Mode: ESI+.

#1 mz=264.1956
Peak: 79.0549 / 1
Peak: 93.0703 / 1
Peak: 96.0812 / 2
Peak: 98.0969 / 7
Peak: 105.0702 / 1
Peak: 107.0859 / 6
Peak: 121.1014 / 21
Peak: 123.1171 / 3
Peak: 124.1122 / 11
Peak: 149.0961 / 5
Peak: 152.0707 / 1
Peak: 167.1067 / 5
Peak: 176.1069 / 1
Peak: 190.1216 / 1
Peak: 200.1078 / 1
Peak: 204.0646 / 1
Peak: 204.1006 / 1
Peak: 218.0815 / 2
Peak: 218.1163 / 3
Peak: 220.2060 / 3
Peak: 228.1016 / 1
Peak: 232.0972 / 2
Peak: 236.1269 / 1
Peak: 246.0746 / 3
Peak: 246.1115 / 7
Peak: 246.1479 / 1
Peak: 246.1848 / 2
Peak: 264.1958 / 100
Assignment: The ion is C16H26NO2+. RT 4.1 min.
Peaks: 79.0549 = C6H7+; 93.0703 = C7H9+; 96.0812 = C6H10N+; 98.0969 = C6H12N+; 105.0702 = C8H9+; 107.0859 = C8H11+; 121.1014 = C9H13+; 123.1171 = C9H15+; 124.1122 = C8H14N+; 149.0961 = C10H13O+; 152.0707 = C8H10NO2+; 167.1067 = C10H15O2+ (C6H11N lost); 176.1069 = C11H14NO+ (C5H12O lost); 220.2060 = C15H26N+ (CO2 lost); 264.1958 = C16H26NO2+ precursor

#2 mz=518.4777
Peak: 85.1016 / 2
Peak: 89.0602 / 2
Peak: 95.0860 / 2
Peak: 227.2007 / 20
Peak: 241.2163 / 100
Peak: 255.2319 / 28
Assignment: C30H64NO5+; most likely C30H60O5 as [M+NH4]+. No structure assigned. Class: Fatty Acyls. RT 12.8 min.
Peaks: 227.2007 = C14H27O2+; 241.2163 = C15H29O2+; 255.2319 = C16H31O2+
Structure candidates for C30H60O5 [M+NH4]+, most likely first: 2-[2-(2-dodecoxyethoxy)ethoxy]ethyl dodecanoate, CCCCCCCCCCCCOCCOCCOCCOC(=O)CCCCCCCCCCC, p=14%; CCCCCCCCCCCCC(=O)OCCOCCOCCOCCCCCCCCCCC (in silico), p=10%; none of these, p=76%

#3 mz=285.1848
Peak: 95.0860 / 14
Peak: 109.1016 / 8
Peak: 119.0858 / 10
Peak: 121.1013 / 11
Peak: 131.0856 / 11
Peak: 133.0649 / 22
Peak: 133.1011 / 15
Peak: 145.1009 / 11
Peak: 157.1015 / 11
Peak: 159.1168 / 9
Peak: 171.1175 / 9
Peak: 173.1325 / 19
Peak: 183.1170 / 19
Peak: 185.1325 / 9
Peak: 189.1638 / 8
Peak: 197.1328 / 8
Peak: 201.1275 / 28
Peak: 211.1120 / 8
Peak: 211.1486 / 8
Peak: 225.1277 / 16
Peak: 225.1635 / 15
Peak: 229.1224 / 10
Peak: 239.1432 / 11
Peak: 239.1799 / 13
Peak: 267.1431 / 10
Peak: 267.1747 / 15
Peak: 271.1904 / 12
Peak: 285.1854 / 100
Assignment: The ion is C19H25O2+. RT 10.2 min.
Peaks: 95.0860 = C7H11+; 109.1016 = C8H13+; 119.0858 = C9H11+; 121.1013 = C9H13+; 131.0856 = C10H11+; 133.0649 = C9H9O+; 133.1011 = C10H13+; 171.1175 = C13H15+; 173.1325 = C13H17+; 183.1170 = C14H15+; 185.1325 = C14H17+; 189.1638 = C14H21+ (C5H4O2 lost); 197.1328 = C15H17+ (C4H8O2 lost); 201.1275 = C14H17O+ (C5H8O lost); 211.1120 = C15H15O+ (C4H10O lost); 211.1486 = C16H19+ (C3H6O2 lost); 225.1277 = C16H17O+ (C3H8O lost); 229.1224 = C15H17O2+ (C4H8 lost); 239.1432 = C17H19O+ (C2H6O lost); 239.1799 = C18H23+ (CH2O2 lost); 267.1747 = C19H23O+ (H2O lost); 285.1854 = C19H25O2+ precursor

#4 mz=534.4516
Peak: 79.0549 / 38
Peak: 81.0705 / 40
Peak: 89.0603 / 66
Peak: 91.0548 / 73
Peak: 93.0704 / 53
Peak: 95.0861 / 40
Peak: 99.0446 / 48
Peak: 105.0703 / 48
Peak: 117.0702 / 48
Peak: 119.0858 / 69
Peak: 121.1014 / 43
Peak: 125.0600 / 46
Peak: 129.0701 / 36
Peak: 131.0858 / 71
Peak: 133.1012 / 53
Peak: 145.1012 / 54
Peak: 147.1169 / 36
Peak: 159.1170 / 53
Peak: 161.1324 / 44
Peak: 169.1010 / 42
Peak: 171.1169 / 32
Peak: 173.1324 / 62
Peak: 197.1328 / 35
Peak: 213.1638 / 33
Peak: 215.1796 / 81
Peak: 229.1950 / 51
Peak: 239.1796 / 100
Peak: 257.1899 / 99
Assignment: Tentative composition C33H60NO4+. RT 11.1 min.
Peaks: 79.0549 = C6H7+; 81.0705 = C6H9+; 91.0548 = C7H7+; 93.0704 = C7H9+; 95.0861 = C7H11+; 99.0446 = C5H7O2+; 105.0703 = C8H9+; 117.0702 = C9H9+; 119.0858 = C9H11+; 121.1014 = C9H13+; 125.0600 = C7H9O2+; 129.0701 = C10H9+; 131.0858 = C10H11+; 133.1012 = C10H13+; 147.1169 = C11H15+; 161.1324 = C12H17+; 169.1010 = C13H13+; 171.1169 = C13H15+; 173.1324 = C13H17+; 197.1328 = C15H17+; 213.1638 = C16H21+; 215.1796 = C16H23+; 229.1950 = C17H25+; 239.1796 = C18H23+; 257.1899 = C18H25O+

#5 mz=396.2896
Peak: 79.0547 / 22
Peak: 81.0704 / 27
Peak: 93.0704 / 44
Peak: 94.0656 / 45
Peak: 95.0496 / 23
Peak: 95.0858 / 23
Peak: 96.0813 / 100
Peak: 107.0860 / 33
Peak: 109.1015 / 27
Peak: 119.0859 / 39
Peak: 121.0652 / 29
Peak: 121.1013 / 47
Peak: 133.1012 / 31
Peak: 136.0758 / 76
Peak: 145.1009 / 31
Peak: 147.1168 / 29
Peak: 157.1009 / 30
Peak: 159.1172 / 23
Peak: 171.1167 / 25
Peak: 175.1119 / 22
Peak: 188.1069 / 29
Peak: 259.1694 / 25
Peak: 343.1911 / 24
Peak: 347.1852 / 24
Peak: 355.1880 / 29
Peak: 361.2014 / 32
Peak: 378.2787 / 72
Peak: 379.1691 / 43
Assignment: The ion is C26H38NO2+. RT 9.8 min.
Peaks: 79.0547 = C6H7+; 81.0704 = C6H9+; 93.0704 = C7H9+; 94.0656 = C6H8N+; 95.0496 = C6H7O+; 95.0858 = C7H11+; 96.0813 = C6H10N+; 107.0860 = C8H11+; 109.1015 = C8H13+; 119.0859 = C9H11+; 121.0652 = C8H9O+; 121.1013 = C9H13+; 133.1012 = C10H13+; 136.0758 = C8H10NO+; 147.1168 = C11H15+; 171.1167 = C13H15+; 175.1119 = C12H15O+; 188.1069 = C12H14NO+; 259.1694 = C17H23O2+

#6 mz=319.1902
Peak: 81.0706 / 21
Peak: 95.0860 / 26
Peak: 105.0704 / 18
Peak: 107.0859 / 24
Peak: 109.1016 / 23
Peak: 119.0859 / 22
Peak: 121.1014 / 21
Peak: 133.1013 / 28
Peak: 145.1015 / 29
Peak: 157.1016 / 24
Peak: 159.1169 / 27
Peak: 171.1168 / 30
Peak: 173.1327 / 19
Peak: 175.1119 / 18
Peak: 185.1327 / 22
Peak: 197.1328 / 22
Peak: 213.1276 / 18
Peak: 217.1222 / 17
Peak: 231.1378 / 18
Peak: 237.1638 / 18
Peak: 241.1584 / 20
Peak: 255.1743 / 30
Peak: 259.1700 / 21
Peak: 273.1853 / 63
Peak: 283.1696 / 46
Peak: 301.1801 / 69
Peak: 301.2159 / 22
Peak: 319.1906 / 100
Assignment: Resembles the [M+H]+ spectrum of 3,8,12,16-tetramethyl-7,18-dioxatricyclo[13.3.0.06,8]octadeca-2,11,15-trien-17-one (CC1=CCCC2(C)OC2CCC(C)=CC2OC(=O)C(C)=C2CC1, m/z 317.2111); the precursor differs by +O -CH2. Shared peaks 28, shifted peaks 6. Ion C19H27O4+, neutral C19H26O4. Treat the relationship as a lead only. RT 9.4 min.
Peaks: 81.0706 = C6H9+; 95.0860 = C7H11+; 105.0704 = C8H9+; 107.0859 = C8H11+; 109.1016 = C8H13+; 119.0859 = C9H11+; 121.1014 = C9H13+; 133.1013 = C10H13+; 171.1168 = C13H15+; 173.1327 = C13H17+; 175.1119 = C12H15O+; 185.1327 = C14H17+; 197.1328 = C15H17+; 213.1276 = C15H17O+; 255.1743 = C18H23O+ (CH2O2 + H2O lost); 259.1700 = C17H23O2+ (C2H4O2 lost); 273.1853 = C18H25O2+ (CH2O2 lost); 283.1696 = C19H23O2+ (2 H2O lost); 301.1801 = C19H25O3+ (H2O lost); 319.1906 = C19H27O4+ precursor

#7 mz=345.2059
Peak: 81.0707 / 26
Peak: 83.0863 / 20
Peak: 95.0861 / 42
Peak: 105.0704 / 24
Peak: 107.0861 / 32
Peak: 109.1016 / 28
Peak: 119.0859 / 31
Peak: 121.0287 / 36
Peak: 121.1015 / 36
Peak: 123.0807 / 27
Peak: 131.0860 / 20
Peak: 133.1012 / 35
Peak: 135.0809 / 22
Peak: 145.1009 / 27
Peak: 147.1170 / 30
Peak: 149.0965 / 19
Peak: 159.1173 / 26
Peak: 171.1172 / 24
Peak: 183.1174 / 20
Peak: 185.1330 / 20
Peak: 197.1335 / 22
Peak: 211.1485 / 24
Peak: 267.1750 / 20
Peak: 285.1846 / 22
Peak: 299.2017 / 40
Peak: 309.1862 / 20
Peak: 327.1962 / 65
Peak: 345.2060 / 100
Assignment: Level 3: related to the [M+H-H2O]+ ion of Aldosterone, CC12CCC(=O)C=C1CCC1C2C(O)CC2(C=O)C(C(=O)CO)CCC12, with +H2 (+2.0157 Da). (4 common, 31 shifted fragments) Ion formula C21H29O4+. The link is tentative. RT 10.1 min.
Peaks: 81.0707 = C6H9+; 83.0863 = C6H11+; 95.0861 = C7H11+; 105.0704 = C8H9+; 107.0861 = C8H11+; 109.1016 = C8H13+; 119.0859 = C9H11+; 121.1015 = C9H13+; 123.0807 = C8H11O+; 131.0860 = C10H11+; 133.1012 = C10H13+; 135.0809 = C9H11O+; 147.1170 = C11H15+; 149.0965 = C10H13O+; 171.1172 = C13H15+; 183.1174 = C14H15+; 185.1330 = C14H17+; 197.1335 = C15H17+; 211.1485 = C16H19+; 267.1750 = C19H23O+ (C2H6O3 lost); 299.2017 = C20H27O2+ (CH2O2 lost); 309.1862 = C21H25O2+ (2 H2O lost); 327.1962 = C21H27O3+ (H2O lost); 345.2060 = C21H29O4+ precursor

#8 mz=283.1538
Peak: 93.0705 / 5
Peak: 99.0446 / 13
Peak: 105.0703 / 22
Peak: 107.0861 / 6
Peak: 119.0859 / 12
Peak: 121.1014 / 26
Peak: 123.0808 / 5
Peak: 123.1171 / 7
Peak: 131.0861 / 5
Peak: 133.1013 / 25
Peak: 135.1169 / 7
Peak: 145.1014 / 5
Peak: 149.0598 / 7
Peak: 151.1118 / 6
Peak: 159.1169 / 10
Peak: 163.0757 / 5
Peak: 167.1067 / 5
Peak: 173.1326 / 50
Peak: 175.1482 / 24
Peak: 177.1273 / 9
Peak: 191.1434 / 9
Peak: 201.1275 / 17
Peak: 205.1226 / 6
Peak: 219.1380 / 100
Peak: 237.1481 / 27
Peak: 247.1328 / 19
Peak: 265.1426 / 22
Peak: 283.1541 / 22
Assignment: Level 3: related to the [M+H]+ ion of 8-hydroxy-4-(propan-2-ylidene)-10-oxatricyclo[7.2.1.01,5]dodecane-8-carboxylic acid, CC(C)=C1CCC23COC(C2)C(O)(C(=O)O)CCC13, with +O (+15.9949 Da). 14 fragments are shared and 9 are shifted. That gives C15H22O5 ([M+H]+). The link is tentative. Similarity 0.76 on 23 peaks. RT 8.4 min.
Peaks: 93.0705 = C7H9+; 105.0703 = C8H9+; 107.0861 = C8H11+; 119.0859 = C9H11+; 121.1014 = C9H13+; 123.0808 = C8H11O+; 131.0861 = C10H11+; 133.1013 = C10H13+; 135.1169 = C10H15+; 151.1118 = C10H15O+; 163.0757 = C10H11O2+; 173.1326 = C13H17+; 175.1482 = C13H19+; 177.1273 = C12H17O+; 191.1434 = C13H19O+ (C2H4O4 lost); 201.1275 = C14H17O+ (CH6O4 lost); 219.1380 = C14H19O2+ (CH2O2 + H2O lost); 247.1328 = C15H19O3+ (2 H2O lost); 283.1541 = C15H23O5+ precursor

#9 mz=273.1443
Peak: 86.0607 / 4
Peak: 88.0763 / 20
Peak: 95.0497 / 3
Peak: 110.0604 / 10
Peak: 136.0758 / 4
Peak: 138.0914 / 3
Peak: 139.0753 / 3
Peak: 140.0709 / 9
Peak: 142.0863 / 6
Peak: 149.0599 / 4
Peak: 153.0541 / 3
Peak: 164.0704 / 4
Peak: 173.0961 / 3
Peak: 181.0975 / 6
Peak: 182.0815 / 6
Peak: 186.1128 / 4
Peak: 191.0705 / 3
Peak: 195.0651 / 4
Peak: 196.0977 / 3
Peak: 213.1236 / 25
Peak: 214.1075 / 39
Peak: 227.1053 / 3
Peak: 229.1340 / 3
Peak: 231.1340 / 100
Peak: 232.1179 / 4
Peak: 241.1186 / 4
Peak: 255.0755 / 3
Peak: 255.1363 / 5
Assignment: The ion is C12H21N2O5+. RT 1.6 min.
Peaks: 88.0763 = C4H10NO+; 110.0604 = C6H8NO+; 140.0709 = C7H10NO2+; 142.0863 = C7H12NO2+; 164.0704 = C9H10NO2+; 181.0975 = C9H13N2O2+ (C3H8O3 lost); 182.0815 = C9H12NO3+ (C3H9NO2 lost); 186.1128 = C9H16NO3+ (C3H5NO2 lost); 213.1236 = C10H17N2O3+ (C2H4O2 lost); 214.1075 = C10H16NO4+ (C2H5NO lost); 231.1340 = C10H19N2O4+ (C2H2O lost)

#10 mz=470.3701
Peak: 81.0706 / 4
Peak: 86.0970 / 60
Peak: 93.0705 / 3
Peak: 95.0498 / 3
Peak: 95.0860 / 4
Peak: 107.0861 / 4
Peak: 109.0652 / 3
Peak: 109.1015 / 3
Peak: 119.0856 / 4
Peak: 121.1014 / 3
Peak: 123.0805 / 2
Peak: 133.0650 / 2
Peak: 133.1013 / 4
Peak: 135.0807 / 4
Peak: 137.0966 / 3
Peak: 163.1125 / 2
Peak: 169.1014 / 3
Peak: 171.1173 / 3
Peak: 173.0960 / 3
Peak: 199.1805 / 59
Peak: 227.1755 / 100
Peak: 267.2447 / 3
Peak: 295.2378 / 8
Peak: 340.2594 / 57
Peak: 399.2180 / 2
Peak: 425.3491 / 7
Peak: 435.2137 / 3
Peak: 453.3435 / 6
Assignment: The ion is C24H48N5O4+. RT 9.4 min.
Peaks: 81.0706 = C6H9+; 86.0970 = C5H12N+; 119.0856 = C9H11+; 133.1013 = C10H13+; 199.1805 = C11H23N2O+; 227.1755 = C12H23N2O2+; 340.2594 = C18H34N3O3+; 425.3491 = C23H45N4O3+ (CH3NO lost); 453.3435 = C24H45N4O4+ (NH3 lost)

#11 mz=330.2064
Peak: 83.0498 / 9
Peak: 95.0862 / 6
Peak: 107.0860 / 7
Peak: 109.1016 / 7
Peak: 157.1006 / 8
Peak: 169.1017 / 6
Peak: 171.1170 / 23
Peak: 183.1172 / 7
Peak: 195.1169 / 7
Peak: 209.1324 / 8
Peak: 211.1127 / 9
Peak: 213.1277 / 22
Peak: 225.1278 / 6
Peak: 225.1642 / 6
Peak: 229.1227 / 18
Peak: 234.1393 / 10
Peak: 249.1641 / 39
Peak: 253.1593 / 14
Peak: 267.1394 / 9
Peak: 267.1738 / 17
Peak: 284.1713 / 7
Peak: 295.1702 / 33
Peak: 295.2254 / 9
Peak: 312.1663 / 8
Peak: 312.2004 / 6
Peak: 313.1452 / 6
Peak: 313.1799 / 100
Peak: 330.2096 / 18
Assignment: C20H28NO3+; most likely C20H24O3 as [M+NH4]+. No structure assigned. RT 9.5 min.
Peaks: 83.0498 = C5H7O+; 95.0862 = C7H11+; 107.0860 = C8H11+; 109.1016 = C8H13+; 169.1017 = C13H13+; 171.1170 = C13H15+; 183.1172 = C14H15+; 195.1169 = C15H15+; 209.1324 = C16H17+; 211.1127 = C15H15O+; 213.1277 = C15H17O+; 225.1278 = C16H17O+; 225.1642 = C17H21+; 229.1227 = C15H17O2+; 249.1641 = C19H21+ (CH7NO3 lost); 253.1593 = C18H21O+ (C2H7NO2 lost); 267.1394 = C18H19O2+ (C2H9NO lost); 295.1702 = C20H23O2+ (H2O + NH3 lost); 313.1799 = C20H25O3+ (NH3 lost); 330.2096 = C20H28NO3+ precursor

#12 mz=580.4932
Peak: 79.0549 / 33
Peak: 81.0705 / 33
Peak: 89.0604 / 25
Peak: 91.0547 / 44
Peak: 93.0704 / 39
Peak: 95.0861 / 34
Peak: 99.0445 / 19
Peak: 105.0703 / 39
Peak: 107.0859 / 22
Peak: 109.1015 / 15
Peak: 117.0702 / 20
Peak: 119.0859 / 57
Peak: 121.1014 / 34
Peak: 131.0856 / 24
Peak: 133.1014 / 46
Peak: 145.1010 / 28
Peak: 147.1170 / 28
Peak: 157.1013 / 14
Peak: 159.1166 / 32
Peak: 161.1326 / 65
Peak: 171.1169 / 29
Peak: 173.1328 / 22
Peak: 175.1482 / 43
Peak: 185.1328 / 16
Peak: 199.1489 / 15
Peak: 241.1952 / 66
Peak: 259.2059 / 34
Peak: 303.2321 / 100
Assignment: Tentative composition C35H66NO5+. RT 11.5 min.
Peaks: 79.0549 = C6H7+; 81.0705 = C6H9+; 91.0547 = C7H7+; 93.0704 = C7H9+; 95.0861 = C7H11+; 99.0445 = C5H7O2+; 105.0703 = C8H9+; 107.0859 = C8H11+; 109.1015 = C8H13+; 117.0702 = C9H9+; 119.0859 = C9H11+; 121.1014 = C9H13+; 131.0856 = C10H11+; 133.1014 = C10H13+; 147.1170 = C11H15+; 161.1326 = C12H17+; 171.1169 = C13H15+; 173.1328 = C13H17+; 175.1482 = C13H19+; 185.1328 = C14H17+; 199.1489 = C15H19+; 241.1952 = C18H25+; 259.2059 = C18H27O+; 303.2321 = C20H31O2+

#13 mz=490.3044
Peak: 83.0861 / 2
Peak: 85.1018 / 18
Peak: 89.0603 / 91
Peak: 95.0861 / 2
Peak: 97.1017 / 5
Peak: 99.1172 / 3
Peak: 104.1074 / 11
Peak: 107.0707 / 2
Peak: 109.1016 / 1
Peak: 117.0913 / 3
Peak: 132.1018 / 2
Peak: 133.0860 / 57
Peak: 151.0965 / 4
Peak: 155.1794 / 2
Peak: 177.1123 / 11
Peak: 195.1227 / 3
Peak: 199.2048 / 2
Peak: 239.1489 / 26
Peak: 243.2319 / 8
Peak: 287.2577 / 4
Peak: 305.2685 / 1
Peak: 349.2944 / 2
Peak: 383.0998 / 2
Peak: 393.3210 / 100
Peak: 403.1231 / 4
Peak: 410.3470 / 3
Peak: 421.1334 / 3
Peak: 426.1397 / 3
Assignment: C21H48NO9S+; most likely C21H44O9S as [M+NH4]+. No structure assigned. RT 10.4 min.
Peaks: 85.1018 = C6H13+; 89.0603 = C4H9O2+; 97.1017 = C7H13+; 133.0860 = C6H13O3+; 177.1123 = C8H17O4+; 239.1489 = C10H23O6+; 243.2319 = C15H31O2+; 393.3210 = C21H45O6+ (H3NO3S lost)
Structure candidates for C21H44O9S [M+NH4]+, most likely first: CCCCCCCCCCCOCCOCCOCCOCCOCCOS(=O)(=O)O (in silico), p=19%; none of these, p=81%

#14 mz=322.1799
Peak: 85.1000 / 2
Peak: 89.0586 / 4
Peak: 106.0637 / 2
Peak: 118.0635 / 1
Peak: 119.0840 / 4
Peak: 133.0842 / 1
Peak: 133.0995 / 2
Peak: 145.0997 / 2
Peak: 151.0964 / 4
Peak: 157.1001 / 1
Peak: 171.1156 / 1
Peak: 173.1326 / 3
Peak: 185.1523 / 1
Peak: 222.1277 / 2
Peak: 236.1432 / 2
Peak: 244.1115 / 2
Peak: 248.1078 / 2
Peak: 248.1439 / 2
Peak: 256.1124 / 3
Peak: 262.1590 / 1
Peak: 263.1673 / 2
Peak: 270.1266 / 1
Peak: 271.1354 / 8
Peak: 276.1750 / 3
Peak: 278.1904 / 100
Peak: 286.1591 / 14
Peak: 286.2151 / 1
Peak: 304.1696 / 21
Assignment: C21H24NO2+; most likely C21H23NO2 as [M+H]+. No structure assigned. RT 10.4 min.
Peaks: 278.1904 = C20H24N+ (CO2 lost); 286.1591 = C21H20N+ (2 H2O lost); 304.1696 = C21H22NO+ (H2O lost)

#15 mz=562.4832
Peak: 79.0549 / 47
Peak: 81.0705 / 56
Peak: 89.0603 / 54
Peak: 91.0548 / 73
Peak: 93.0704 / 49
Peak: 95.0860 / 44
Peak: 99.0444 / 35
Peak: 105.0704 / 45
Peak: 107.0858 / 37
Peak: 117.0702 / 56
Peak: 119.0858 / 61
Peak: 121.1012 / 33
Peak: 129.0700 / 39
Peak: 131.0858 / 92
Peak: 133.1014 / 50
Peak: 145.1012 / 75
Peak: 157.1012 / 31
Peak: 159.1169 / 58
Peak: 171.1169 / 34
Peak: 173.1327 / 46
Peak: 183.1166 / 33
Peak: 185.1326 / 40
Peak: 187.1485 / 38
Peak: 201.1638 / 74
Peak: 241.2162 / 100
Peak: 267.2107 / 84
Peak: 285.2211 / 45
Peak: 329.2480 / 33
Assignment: The ion is C35H64NO4+. RT 12.2 min.
Peaks: 79.0549 = C6H7+; 81.0705 = C6H9+; 91.0548 = C7H7+; 93.0704 = C7H9+; 95.0860 = C7H11+; 99.0444 = C5H7O2+; 105.0704 = C8H9+; 107.0858 = C8H11+; 117.0702 = C9H9+; 119.0858 = C9H11+; 121.1012 = C9H13+; 129.0700 = C10H9+; 131.0858 = C10H11+; 133.1014 = C10H13+; 171.1169 = C13H15+; 173.1327 = C13H17+; 183.1166 = C14H15+; 185.1326 = C14H17+; 187.1485 = C14H19+; 201.1638 = C15H21+; 241.2162 = C15H29O2+; 267.2107 = C20H27+

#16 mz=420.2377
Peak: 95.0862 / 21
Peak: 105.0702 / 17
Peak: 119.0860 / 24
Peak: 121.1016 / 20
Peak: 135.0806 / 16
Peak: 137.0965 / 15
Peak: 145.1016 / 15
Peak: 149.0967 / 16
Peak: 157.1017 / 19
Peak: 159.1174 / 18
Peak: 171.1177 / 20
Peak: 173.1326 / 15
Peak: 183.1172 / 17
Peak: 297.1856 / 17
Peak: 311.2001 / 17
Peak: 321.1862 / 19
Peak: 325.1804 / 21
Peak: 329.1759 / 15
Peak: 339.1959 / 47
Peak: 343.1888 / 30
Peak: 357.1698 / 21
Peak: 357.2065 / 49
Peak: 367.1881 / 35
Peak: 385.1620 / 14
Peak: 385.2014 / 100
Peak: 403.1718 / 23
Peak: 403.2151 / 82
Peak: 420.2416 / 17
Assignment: C23H34NO6+; most likely C23H30O6 as [M+NH4]+. No structure assigned. RT 8.8 min.
Peaks: 95.0862 = C7H11+; 105.0702 = C8H9+; 119.0860 = C9H11+; 121.1016 = C9H13+; 135.0806 = C9H11O+; 137.0965 = C9H13O+; 149.0967 = C10H13O+; 171.1177 = C13H15+; 173.1326 = C13H17+; 183.1172 = C14H15+; 297.1856 = C20H25O2+; 321.1862 = C22H25O2+ (CH9NO4 lost); 325.1804 = C21H25O3+ (C2H9NO3 lost); 329.1759 = C20H25O4+ (C3H9NO2 lost); 339.1959 = C22H27O3+ (CH7NO3 lost); 357.1698 = C21H25O5+ (C2H9NO lost); 357.2065 = C22H29O4+ (CH5NO2 lost); 385.2014 = C23H29O5+ (H2O + NH3 lost); 420.2416 = C23H34NO6+ precursor

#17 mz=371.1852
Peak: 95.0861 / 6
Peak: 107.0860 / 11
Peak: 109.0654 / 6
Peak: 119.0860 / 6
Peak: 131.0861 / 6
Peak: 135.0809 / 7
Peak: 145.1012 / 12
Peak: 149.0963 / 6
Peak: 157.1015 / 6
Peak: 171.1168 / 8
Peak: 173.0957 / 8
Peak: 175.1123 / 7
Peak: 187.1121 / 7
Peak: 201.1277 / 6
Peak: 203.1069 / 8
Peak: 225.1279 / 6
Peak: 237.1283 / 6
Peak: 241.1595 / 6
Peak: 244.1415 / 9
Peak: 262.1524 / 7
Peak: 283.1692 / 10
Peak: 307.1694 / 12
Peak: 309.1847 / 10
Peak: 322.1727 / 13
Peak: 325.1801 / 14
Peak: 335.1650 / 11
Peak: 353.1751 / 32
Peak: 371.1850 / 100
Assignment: The ion is C22H27O5+. RT 8.2 min.
Peaks: 95.0861 = C7H11+; 107.0860 = C8H11+; 109.0654 = C7H9O+; 119.0860 = C9H11+; 131.0861 = C10H11+; 135.0809 = C9H11O+; 149.0963 = C10H13O+; 171.1168 = C13H15+; 175.1123 = C12H15O+; 187.1121 = C13H15O+; 201.1277 = C14H17O+; 203.1069 = C13H15O2+; 225.1279 = C16H17O+; 237.1283 = C17H17O+; 241.1595 = C17H21O+; 283.1692 = C19H23O2+ (C3H4O3 lost); 307.1694 = C21H23O2+ (CH2O2 + H2O lost); 325.1801 = C21H25O3+ (CH2O2 lost); 335.1650 = C22H23O3+ (2 H2O lost); 353.1751 = C22H25O4+ (H2O lost); 371.1850 = C22H27O5+ precursor

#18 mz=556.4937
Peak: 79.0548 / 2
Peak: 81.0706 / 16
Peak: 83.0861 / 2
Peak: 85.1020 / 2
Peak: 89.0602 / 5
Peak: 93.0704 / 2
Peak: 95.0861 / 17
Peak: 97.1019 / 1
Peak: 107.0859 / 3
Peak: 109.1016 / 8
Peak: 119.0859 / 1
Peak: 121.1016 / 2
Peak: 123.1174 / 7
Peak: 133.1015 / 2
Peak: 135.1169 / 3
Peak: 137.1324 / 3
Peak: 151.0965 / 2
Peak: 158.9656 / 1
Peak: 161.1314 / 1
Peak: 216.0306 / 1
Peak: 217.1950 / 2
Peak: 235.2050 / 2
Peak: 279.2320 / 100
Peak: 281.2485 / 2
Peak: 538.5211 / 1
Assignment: C33H66NO5+; most likely C33H62O5 as [M+NH4]+. No structure assigned. RT 12.2 min.
Peaks: 81.0706 = C6H9+; 95.0861 = C7H11+; 109.1016 = C8H13+; 123.1174 = C9H15+; 279.2320 = C18H31O2+

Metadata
Source given for the study: environmental samples
Instrument: Q Exactive
Study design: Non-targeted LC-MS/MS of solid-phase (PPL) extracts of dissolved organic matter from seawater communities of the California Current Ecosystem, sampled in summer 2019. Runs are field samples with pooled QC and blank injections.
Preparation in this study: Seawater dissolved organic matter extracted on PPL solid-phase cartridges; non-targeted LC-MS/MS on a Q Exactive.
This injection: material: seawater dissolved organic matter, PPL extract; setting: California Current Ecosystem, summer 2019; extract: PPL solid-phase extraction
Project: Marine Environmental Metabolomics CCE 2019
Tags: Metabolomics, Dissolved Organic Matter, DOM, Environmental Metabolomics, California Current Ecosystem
